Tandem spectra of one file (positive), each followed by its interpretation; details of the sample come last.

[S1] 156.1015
20-100%: 55.055 [C4H7+ loss of C4H7NO2], 67.055 [C5H7+ loss of C3H7NO2], 69.070 [C5H9+ loss of C3H5NO2], 81.070 [C6H9+ loss of C2H5NO2], 83.049 [C5H7O+ loss of C3H7NO], 83.086 [C6H11+ loss of C2H3NO2], 93.070 [C7H9+ loss of CH5NO2], 95.049 [C6H7O+ loss of C2H7NO], 95.086 [C7H11+ loss of CH3NO2], 97.065 [C6H9O+ loss of C2H5NO], 97.101 [C7H13+ loss of CHNO2], 109.101, 111.081 [C7H11O+ loss of CH3NO], 139.075 [C8H11O2+ loss of NH3], 156.102 [precursor] | 5-20%: 57.034 [C3H5O+ loss of C5H9NO], 57.070 [C4H9+ loss of C4H5NO2], 71.049 [C4H7O+ loss of C4H7NO], 71.086 [C5H11+ loss of C3H3NO2], 79.055 [C6H7+ loss of C2H7NO2], 81.034 [C5H5O+ loss of C3H9NO], 85.028 [C4H5O2+ loss of C4H9N], 99.044 [C5H7O2+ loss of C3H7N], 111.044 [C6H7O2+ loss of C2H7N], 113.060 [C6H9O2+ loss of C2H5N], 126.091 [C7H12NO+ loss of CH2O], 139.112, 140.047
Annotation: Ion formula C8H14NO2+; adduct and structure open. Eluted at 0.5 min.

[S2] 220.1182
20-100%: 90.055 [C3H8NO2+ loss of C6H10O3], 184.097 [C9H14NO3+ loss of 2 H2O], 202.108 [C9H16NO4+ loss of H2O], 220.118 [precursor] | 5-20%: 60.045, 72.045 [C3H6NO+ loss of C6H12O4], 85.065 [C5H9O+ loss of C4H9NO4], 86.097 [C5H12N+ loss of C4H6O5], 98.024 [C4H4NO2+ loss of C5H14O3], 103.075 [C5H11O2+ (*C(O)C(C)(C)CO)], 116.034 [C4H6NO3+ (*C(=O)NCCC(=O)O)], 124.076 [C7H10NO+ loss of C2H8O4], 132.102, 142.086 [C7H12NO2+ loss of C2H6O3], 173.129 | 0-5%: 57.070 [C4H9+ loss of C5H9NO5], 59.050 [C3H7O+ loss of C6H11NO4], 67.055 [C5H7+ loss of C4H11NO5], 69.070 [C5H9+ loss of C4H9NO5], 73.029 [C3H5O2+ loss of C6H13NO3], 87.081 [C5H11O+ loss of C4H7NO4], 95.049 [C6H7O+ loss of C3H11NO4], 100.039 [C4H6NO2+ loss of C5H12O3], 113.060 [C6H9O2+ loss of C3H9NO3], 160.097 [C7H14NO3+ (*CNC(=O)C(O)C(C)(C)CO)], 166.086 [C9H12NO2+ loss of 3 H2O], 174.113 [C8H16NO3+ loss of CH2O2], 202.143
Annotation: [M+H]+, C9H17NO5, CC(C)(CO)C(O)C(=O)NCCC(=O)O, pantothenic acid [level 2]. Compound class: Organooxygen compounds. Eluted at 0.6 min.

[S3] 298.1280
20-100%: 120.081 [C8H10N+ loss of C6H10O6], 234.113 [C13H16NO3+ loss of CH2O2 + H2O], 262.107 [C14H16NO4+ loss of 2 H2O], 280.118 [C14H18NO5+ loss of H2O] | 5-20%: 85.029 [C4H5O2+], 87.032, 91.054 [C7H7+], 107.049 [C7H7O+ loss of C7H13NO5], 130.065 [C9H8N+ loss of C5H12O6], 131.058, 132.081 [C9H10N+ loss of C5H10O6], 144.081 [C10H10N+ loss of C4H10O6], 152.057, 156.081 [C11H10N+ loss of C3H10O6], 162.092 [C10H12NO+ loss of C4H8O5], 166.086 [C9H12NO2+ loss of C5H8O4], 178.087 [C10H12NO2+ loss of C4H8O4], 198.091 [C13H12NO+ loss of CH8O5], 216.102 [C13H14NO2+ loss of CH6O4], 235.116, 244.097 [C14H14NO3+ loss of 3 H2O], 252.123 [C13H18NO4+ loss of CH2O2], 298.129 [precursor] | 0-5%: 69.034 [C4H5O+], 70.065, 108.044, 115.039, 281.121
Annotation: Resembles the [M+H]+ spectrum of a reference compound (O=CC(NC(Cc1ccccc1)C(=O)O)C(O)C(O)C(O)CO, m/z 328.1391); the precursor differs by -CH2O. So [M+H]+ of C14H19NO6. The scaffold is a hypothesis. Eluted at 0.6 min.

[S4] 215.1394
20-100%: 72.081 [C4H10N+ loss of C6H9NO3], 116.071 [C5H10NO2+ loss of C5H9NO], 121.065 [C8H9O+ loss of C2H10N2O2] | 5-20%: 70.065 [C4H8N+ loss of C6H11NO3], 96.044 [C5H6NO+ loss of C5H13NO2], 117.066 [C4H9N2O2+ loss of C6H10O], 215.139 [precursor] | 0-5%: 55.055, 84.044, 84.081, 86.060, 86.097 [C5H12N+ loss of C5H7NO3], 93.070, 98.060, 117.074, 124.076, 127.087, 128.071, 142.086, 168.102, 168.138, 170.081, 173.092, 187.108, 196.097, 197.093, 198.076, 198.112
Annotation: Ion formula C10H19N2O3+; adduct and structure open. Class: Carboxylic acids and derivatives. Possibly formed in the source. Eluted at 0.6 min.

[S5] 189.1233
20-100%: 86.097 [C5H12N+ loss of C3H5NO3], 132.102 [C6H14NO2+ loss of C2H3NO], 143.118 [C7H15N2O+ loss of CH2O2] | 5-20%: 75.056 [C2H7N2O+ loss of C6H10O2], 84.045 [C4H6NO+ loss of C4H11NO2], 102.055 [C4H8NO2+ loss of C4H9NO] | 0-5%: 56.965, 69.070, 70.065, 72.081, 85.065, 86.060, 87.044, 87.100, 95.060, 100.076, 109.101, 114.092, 115.039, 118.086, 133.106, 142.086 [C7H12NO2+ loss of CH5NO], 144.122, 146.081, 170.081, 170.118, 172.133, 189.124 [precursor]
Annotation: Likely formula C8H16N2O3 ([M+H]+, ion C8H17N2O3+). Class: Carboxylic acids and derivatives. Eluted at 0.6 min.
Possible structures for C8H16N2O3 [M+H]+ (probability): Gly-Ile, CCC(C)C(NC(=O)CN)C(=O)O: 0.15; Gly-Leu, CC(C)CC(NC(=O)CN)C(=O)O: 0.12; other: 0.73

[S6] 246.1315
20-100%: 200.128 [C10H18NO3+ loss of CH2O2], 246.134 [precursor] | 5-20%: 85.065 [C5H9O+ loss of C6H11NO4], 86.097 [C5H12N+ loss of C6H8O5], 87.055, 98.060 [C5H8NO+ loss of C6H12O4], 116.071 [C5H10NO2+ loss of C6H10O3], 121.065 [C8H9O+ loss of C3H11NO4], 141.102, 166.086 [C9H12NO2+ loss of C2H8O3], 182.118 [C10H16NO2+ loss of CH2O2 + H2O], 187.108, 212.092 [C10H14NO4+ loss of CH6O], 229.118 | 0-5%: 67.055, 69.070, 70.065, 84.081, 98.024, 104.053, 110.024, 113.964, 126.055, 131.974, 132.102, 140.107, 143.118, 201.132
Annotation: Likely formula C11H19NO5 ([M+H]+, ion C11H20NO5+). Class: Carboxylic acids and derivatives. Eluted at 0.6 min.

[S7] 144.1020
20-100%: 84.960, 98.060 [C5H8NO+ loss of C2H6O], 126.091 [C7H12NO+ loss of H2O], 144.102 [precursor] | 5-20%: 86.097 [C5H12N+ loss of C2H2O2], 102.970, 121.966, 122.019 | 0-5%: 55.055, 56.965, 69.034, 69.070, 70.065, 79.018, 81.070, 83.086, 84.045, 84.081, 85.029, 85.065, 88.023, 97.065, 98.096, 120.024, 120.981, 125.060, 127.075, 127.095
Annotation: Ion formula C7H14NO2+; adduct and structure open. Eluted at 0.6 min.

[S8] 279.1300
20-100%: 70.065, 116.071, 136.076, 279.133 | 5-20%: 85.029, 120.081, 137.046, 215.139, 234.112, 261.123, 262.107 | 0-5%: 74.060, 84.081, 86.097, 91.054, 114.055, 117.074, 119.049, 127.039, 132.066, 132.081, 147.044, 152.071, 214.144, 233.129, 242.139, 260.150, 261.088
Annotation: Not annotated. Eluted at 0.6 min.

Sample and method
Species: Homo sapiens
Instrument: Q Exactive
Study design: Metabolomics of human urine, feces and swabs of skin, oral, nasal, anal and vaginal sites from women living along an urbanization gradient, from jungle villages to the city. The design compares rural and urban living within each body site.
Sample: method: C18 positive ESI, Q Exactive; clinical group: healthy; material: feces; extract: ethanol-water (9:1)
Dataset: Amerindians UrbanizationGradient
